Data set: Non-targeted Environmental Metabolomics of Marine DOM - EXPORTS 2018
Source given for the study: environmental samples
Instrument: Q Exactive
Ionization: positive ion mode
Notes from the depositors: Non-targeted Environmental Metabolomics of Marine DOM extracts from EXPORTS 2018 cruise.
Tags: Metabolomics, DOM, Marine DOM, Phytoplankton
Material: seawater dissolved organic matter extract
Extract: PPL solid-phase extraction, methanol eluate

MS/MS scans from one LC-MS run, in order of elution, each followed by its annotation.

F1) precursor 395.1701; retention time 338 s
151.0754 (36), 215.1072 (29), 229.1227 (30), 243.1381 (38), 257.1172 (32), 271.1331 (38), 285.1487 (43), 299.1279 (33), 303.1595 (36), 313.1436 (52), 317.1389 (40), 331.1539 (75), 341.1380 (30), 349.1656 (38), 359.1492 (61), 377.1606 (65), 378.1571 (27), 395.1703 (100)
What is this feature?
The ion is C20H27O8+.
Peak formulas, by exact mass: 151.0754 C9H11O2+ | 215.1072 C14H15O2+ | 229.1227 C15H17O2+ | 243.1381 C16H19O2+ | 257.1172 C16H17O3+ | 271.1331 C17H19O3+ | 285.1487 C18H21O3+ | 299.1279 C18H19O4+ (loss of C2H8O4) | 303.1595 C18H23O4+ (loss of C2H4O4) | 313.1436 C19H21O4+ (loss of CH6O4) | 317.1389 C18H21O5+ (loss of C2H6O3) | 331.1539 C19H23O5+ (loss of CH2O2 + H2O) | 341.1380 C20H21O5+ (loss of 3 H2O) | 349.1656 C19H25O6+ (loss of CH2O2) | 359.1492 C20H23O6+ (loss of 2 H2O) | 377.1606 C20H25O7+ (loss of H2O) | 395.1703 C20H27O8+ precursor

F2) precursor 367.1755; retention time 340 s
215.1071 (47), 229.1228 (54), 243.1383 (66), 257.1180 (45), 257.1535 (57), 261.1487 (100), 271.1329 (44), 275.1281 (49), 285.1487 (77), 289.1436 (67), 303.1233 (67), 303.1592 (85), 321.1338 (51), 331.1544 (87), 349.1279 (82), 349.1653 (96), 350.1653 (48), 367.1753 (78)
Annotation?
The ion is C19H27O7+.
Peak formulas, by exact mass: 215.1071 C14H15O2+ | 229.1228 C15H17O2+ | 243.1383 C16H19O2+ | 257.1180 C16H17O3+ | 257.1535 C17H21O2+ | 261.1487 C16H21O3+ | 271.1329 C17H19O3+ (loss of C2H8O4) | 275.1281 C16H19O4+ (loss of C3H8O3) | 285.1487 C18H21O3+ (loss of CH6O4) | 289.1436 C17H21O4+ (loss of C2H6O3) | 303.1233 C17H19O5+ (loss of C2H8O2) | 303.1592 C18H23O4+ (loss of CH2O2 + H2O) | 321.1338 C17H21O6+ (loss of C2H6O) | 331.1544 C19H23O5+ (loss of 2 H2O) | 349.1653 C19H25O6+ (loss of H2O) | 367.1753 C19H27O7+ precursor

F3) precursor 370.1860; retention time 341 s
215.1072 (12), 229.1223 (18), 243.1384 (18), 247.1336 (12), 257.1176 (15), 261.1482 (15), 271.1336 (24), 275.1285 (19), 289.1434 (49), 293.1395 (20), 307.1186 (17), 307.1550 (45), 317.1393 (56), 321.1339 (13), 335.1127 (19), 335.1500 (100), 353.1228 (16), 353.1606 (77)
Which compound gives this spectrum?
Likely formula C18H24O7 ([M+NH4]+, ion C18H28NO7+).
Peak formulas, by exact mass: 229.1223 C15H17O2+ | 243.1384 C16H19O2+ | 247.1336 C15H19O3+ | 257.1176 C16H17O3+ | 261.1482 C16H21O3+ | 271.1336 C17H19O3+ (loss of CH9NO4) | 275.1285 C16H19O4+ (loss of C2H9NO3) | 289.1434 C17H21O4+ (loss of CH7NO3) | 293.1395 C16H21O5+ (loss of C2H7NO2) | 307.1186 C16H19O6+ (loss of C2H9NO) | 307.1550 C17H23O5+ (loss of CH5NO2) | 317.1393 C18H21O5+ (loss of 2 H2O + NH3) | 321.1339 C17H21O6+ (loss of CH7NO) | 335.1500 C18H23O6+ (loss of H2O + NH3) | 353.1606 C18H25O7+ (loss of NH3)

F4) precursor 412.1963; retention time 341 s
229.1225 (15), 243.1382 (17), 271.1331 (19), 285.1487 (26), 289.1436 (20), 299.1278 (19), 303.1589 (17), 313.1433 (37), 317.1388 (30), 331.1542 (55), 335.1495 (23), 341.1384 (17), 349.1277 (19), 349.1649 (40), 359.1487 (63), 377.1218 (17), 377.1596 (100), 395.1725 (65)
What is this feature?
Likely formula C20H26O8 ([M+NH4]+, ion C20H30NO8+).
Peak formulas, by exact mass: 229.1225 C15H17O2+ | 243.1382 C16H19O2+ | 271.1331 C17H19O3+ | 285.1487 C18H21O3+ | 289.1436 C17H21O4+ | 299.1278 C18H19O4+ | 303.1589 C18H23O4+ | 313.1433 C19H21O4+ (loss of CH9NO4) | 317.1388 C18H21O5+ (loss of C2H9NO3) | 331.1542 C19H23O5+ (loss of CH7NO3) | 335.1495 C18H23O6+ (loss of C2H7NO2) | 341.1384 C20H21O5+ (loss of H9NO3) | 349.1277 C18H21O7+ (loss of C2H9NO) | 349.1649 C19H25O6+ (loss of CH5NO2) | 359.1487 C20H23O6+ (loss of 2 H2O + NH3) | 377.1596 C20H25O7+ (loss of H2O + NH3)

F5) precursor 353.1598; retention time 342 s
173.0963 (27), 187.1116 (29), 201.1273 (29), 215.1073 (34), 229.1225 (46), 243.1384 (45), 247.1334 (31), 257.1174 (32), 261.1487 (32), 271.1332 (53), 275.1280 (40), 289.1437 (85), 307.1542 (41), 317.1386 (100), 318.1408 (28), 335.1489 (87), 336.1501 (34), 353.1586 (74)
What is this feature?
The ion is C18H25O7+.
Peak formulas, by exact mass: 173.0963 C12H13O+ | 187.1116 C13H15O+ | 201.1273 C14H17O+ | 215.1073 C14H15O2+ | 229.1225 C15H17O2+ | 243.1384 C16H19O2+ | 247.1334 C15H19O3+ | 257.1174 C16H17O3+ (loss of C2H8O4) | 261.1487 C16H21O3+ (loss of C2H4O4) | 271.1332 C17H19O3+ (loss of CH6O4) | 275.1280 C16H19O4+ (loss of C2H6O3) | 289.1437 C17H21O4+ (loss of CH2O2 + H2O) | 307.1542 C17H23O5+ (loss of CH2O2) | 317.1386 C18H21O5+ (loss of 2 H2O) | 335.1489 C18H23O6+ (loss of H2O) | 353.1586 C18H25O7+ precursor

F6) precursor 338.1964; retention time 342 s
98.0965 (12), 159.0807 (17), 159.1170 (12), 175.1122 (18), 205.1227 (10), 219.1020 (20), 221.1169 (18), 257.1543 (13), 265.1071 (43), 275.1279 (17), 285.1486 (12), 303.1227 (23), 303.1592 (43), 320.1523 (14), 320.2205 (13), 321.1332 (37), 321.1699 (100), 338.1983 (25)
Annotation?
The ion is C18H28NO5+.
Peak formulas, by exact mass: 159.0807 C11H11O+ | 159.1170 C12H15+ | 175.1122 C12H15O+ | 205.1227 C13H17O2+ | 219.1020 C13H15O3+ | 221.1169 C13H17O3+ | 257.1543 C17H21O2+ (loss of CH7NO3) | 265.1071 C14H17O5+ (loss of C4H11N) | 275.1279 C16H19O4+ (loss of C2H9NO) | 285.1486 C18H21O3+ (loss of 2 H2O + NH3) | 303.1592 C18H23O4+ (loss of H2O + NH3) | 321.1699 C18H25O5+ (loss of NH3) | 338.1983 C18H28NO5+ precursor

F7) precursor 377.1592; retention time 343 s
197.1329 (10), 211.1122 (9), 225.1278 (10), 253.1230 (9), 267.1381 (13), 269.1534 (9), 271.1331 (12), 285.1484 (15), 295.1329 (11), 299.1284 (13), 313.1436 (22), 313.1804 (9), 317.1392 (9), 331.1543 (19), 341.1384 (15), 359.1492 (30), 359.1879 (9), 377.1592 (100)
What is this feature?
The ion is C20H25O7+.
Peak formulas, by exact mass: 197.1329 C15H17+ | 211.1122 C15H15O+ | 225.1278 C16H17O+ | 253.1230 C17H17O2+ | 267.1381 C18H19O2+ | 269.1534 C18H21O2+ | 271.1331 C17H19O3+ | 285.1484 C18H21O3+ (loss of C2H4O4) | 295.1329 C19H19O3+ (loss of CH6O4) | 299.1284 C18H19O4+ (loss of C2H6O3) | 313.1436 C19H21O4+ (loss of CH2O2 + H2O) | 317.1392 C18H21O5+ (loss of C2H4O2) | 331.1543 C19H23O5+ (loss of CH2O2) | 341.1384 C20H21O5+ (loss of 2 H2O) | 359.1492 C20H23O6+ (loss of H2O) | 377.1592 C20H25O7+ precursor

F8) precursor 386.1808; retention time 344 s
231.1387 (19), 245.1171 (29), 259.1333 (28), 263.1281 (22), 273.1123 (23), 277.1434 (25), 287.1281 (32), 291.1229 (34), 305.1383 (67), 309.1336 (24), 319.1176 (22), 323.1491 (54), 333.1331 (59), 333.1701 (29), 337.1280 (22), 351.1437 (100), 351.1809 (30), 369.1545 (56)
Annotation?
Likely formula C18H24O8 ([M+NH4]+, ion C18H28NO8+).
Peak formulas, by exact mass: 231.1387 C15H19O2+ | 245.1171 C15H17O3+ | 259.1333 C16H19O3+ | 263.1281 C15H19O4+ | 273.1123 C16H17O4+ | 277.1434 C16H21O4+ | 287.1281 C17H19O4+ (loss of CH9NO4) | 291.1229 C16H19O5+ (loss of C2H9NO3) | 305.1383 C17H21O5+ (loss of CH7NO3) | 309.1336 C16H21O6+ (loss of C2H7NO2) | 319.1176 C17H19O6+ (loss of CH9NO2) | 323.1491 C17H23O6+ (loss of CH5NO2) | 333.1331 C18H21O6+ (loss of 2 H2O + NH3) | 337.1280 C17H21O7+ (loss of CH7NO) | 351.1437 C18H23O7+ (loss of H2O + NH3) | 369.1545 C18H25O8+ (loss of NH3)

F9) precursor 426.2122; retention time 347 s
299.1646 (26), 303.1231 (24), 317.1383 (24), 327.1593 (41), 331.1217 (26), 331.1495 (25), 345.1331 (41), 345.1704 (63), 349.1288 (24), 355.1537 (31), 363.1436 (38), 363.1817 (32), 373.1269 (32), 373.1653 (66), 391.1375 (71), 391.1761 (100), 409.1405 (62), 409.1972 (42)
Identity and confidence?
Likely formula C21H28O8 ([M+NH4]+, ion C21H32NO8+).
Peak formulas, by exact mass: 299.1646 C19H23O3+ | 317.1383 C18H21O5+ | 327.1593 C20H23O4+ (loss of CH9NO4) | 345.1331 C19H21O6+ (loss of C2H11NO2) | 345.1704 C20H25O5+ (loss of CH7NO3) | 349.1288 C18H21O7+ (loss of C3H11NO) | 355.1537 C21H23O5+ (loss of H9NO3) | 363.1436 C19H23O7+ (loss of C2H9NO) | 373.1653 C21H25O6+ (loss of 2 H2O + NH3) | 391.1761 C21H27O7+ (loss of H2O + NH3)

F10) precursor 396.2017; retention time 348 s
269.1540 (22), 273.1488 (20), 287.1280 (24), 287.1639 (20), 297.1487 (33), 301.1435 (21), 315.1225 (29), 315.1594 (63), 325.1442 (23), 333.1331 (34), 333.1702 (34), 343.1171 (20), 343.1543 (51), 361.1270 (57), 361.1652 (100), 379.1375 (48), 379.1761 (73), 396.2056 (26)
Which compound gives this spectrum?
Likely formula C20H26O7 ([M+NH4]+, ion C20H30NO7+).
Peak formulas, by exact mass: 269.1540 C18H21O2+ | 273.1488 C17H21O3+ | 287.1280 C17H19O4+ | 287.1639 C18H23O3+ | 297.1487 C19H21O3+ (loss of CH9NO4) | 301.1435 C18H21O4+ (loss of C2H9NO3) | 315.1225 C18H19O5+ (loss of C2H11NO2) | 315.1594 C19H23O4+ (loss of CH7NO3) | 325.1442 C20H21O4+ (loss of H9NO3) | 333.1331 C18H21O6+ (loss of C2H9NO) | 333.1702 C19H25O5+ (loss of CH5NO2) | 343.1543 C20H23O5+ (loss of 2 H2O + NH3) | 361.1652 C20H25O6+ (loss of H2O + NH3) | 379.1761 C20H27O7+ (loss of NH3) | 396.2056 C20H30NO7+ precursor

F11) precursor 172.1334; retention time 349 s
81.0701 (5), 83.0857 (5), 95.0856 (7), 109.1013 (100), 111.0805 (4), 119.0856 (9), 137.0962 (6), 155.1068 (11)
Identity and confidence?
Likely formula C9H14O2 ([M+NH4]+, ion C9H18NO2+).
Peak formulas, by exact mass: 81.0701 C6H9+ (loss of C3H9NO2) | 83.0857 C6H11+ (loss of C3H7NO2) | 95.0856 C7H11+ (loss of C2H7NO2) | 109.1013 C8H13+ (loss of CH5NO2) | 111.0805 C7H11O+ (loss of C2H7NO) | 119.0856 C9H11+ (loss of 2 H2O + NH3) | 137.0962 C9H13O+ (loss of H2O + NH3) | 155.1068 C9H15O2+ (loss of NH3)

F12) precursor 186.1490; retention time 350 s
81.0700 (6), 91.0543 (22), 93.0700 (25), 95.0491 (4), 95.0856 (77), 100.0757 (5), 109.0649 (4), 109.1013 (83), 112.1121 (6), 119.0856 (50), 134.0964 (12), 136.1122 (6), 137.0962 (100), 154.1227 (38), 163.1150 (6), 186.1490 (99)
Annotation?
The ion is C10H20NO2+.
Peak formulas, by exact mass: 81.0700 C6H9+ | 91.0543 C7H7+ (loss of C3H13NO2) | 93.0700 C7H9+ (loss of C3H11NO2) | 95.0491 C6H7O+ (loss of C4H13NO) | 95.0856 C7H11+ (loss of C3H9NO2) | 100.0757 C5H10NO+ (loss of C5H10O) | 109.0649 C7H9O+ (loss of C3H11NO) | 109.1013 C8H13+ (loss of C2H7NO2) | 112.1121 C7H14N+ (loss of C3H6O2) | 119.0856 C9H11+ (loss of CH9NO2) | 134.0964 C9H12N+ (loss of CH8O2) | 136.1122 C9H14N+ (loss of CH6O2) | 137.0962 C9H13O+ (loss of CH7NO) | 154.1227 C9H16NO+ (loss of CH4O) | 186.1490 C10H20NO2+ precursor
